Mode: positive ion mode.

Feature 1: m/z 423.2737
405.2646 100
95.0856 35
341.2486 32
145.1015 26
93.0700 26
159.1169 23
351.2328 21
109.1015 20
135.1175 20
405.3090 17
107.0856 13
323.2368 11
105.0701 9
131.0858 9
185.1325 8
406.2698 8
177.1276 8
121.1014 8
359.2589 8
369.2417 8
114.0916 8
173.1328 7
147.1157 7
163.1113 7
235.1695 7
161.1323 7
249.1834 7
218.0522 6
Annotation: Composition C24H39O6+; not identified further. RT 4.9 min.

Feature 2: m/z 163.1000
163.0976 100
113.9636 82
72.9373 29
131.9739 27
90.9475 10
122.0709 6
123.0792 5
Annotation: Not annotated. RT 8.9 min.

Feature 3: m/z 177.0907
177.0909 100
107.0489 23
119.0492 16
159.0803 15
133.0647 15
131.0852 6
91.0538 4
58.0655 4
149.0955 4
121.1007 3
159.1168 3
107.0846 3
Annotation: Composition C11H13O2+; not identified further. RT 3.7 min.

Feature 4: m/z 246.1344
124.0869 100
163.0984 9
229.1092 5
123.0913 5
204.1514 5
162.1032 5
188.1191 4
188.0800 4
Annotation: Ion formula probably C12H16N5O+. RT 11.8 min.

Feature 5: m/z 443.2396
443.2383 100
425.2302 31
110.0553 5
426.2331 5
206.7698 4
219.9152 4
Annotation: Composition C24H36NaO6+; not identified further. RT 3.9 min.

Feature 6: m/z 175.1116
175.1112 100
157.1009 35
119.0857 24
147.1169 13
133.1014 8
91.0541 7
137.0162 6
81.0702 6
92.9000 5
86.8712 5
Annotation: Fragments: 157.1009 C12H13+, 119.0857 C9H11+. Composition C12H15O+; not identified further. RT 3.3 min.

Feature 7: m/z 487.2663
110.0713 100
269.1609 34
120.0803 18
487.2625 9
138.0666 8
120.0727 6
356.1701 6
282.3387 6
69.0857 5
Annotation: Fragments: 269.1609 C12H21N4O3+, 138.0666 C6H8N3O+, 120.0803 C8H10N+, 110.0713 C5H8N3+. Likely formula C24H34N6O5 ([M+H]+, ion C24H35N6O5+). RT 2.7 min.
Ranked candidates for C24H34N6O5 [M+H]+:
  CCC(C)C(NC(=O)C(Cc1cnc[nH]1)NC(=O)C(C)NC(=O)C(N)Cc1ccccc1)C(=O)O (in silico), p=0.07
  CC(C)CC(NC(=O)C(Cc1cnc[nH]1)NC(=O)C(C)NC(=O)C(N)Cc1ccccc1)C(=O)O (in silico), p=0.07
  something else, p=0.86

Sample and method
Source: Rattus
MS platform: Q Exactive
Preparation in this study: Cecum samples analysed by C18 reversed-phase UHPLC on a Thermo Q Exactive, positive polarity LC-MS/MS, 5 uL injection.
Material: cecum
Method: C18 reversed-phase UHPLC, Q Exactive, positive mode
Title: SEED - Rat Cecum
Tags: SEED, CMI, rat, cecum
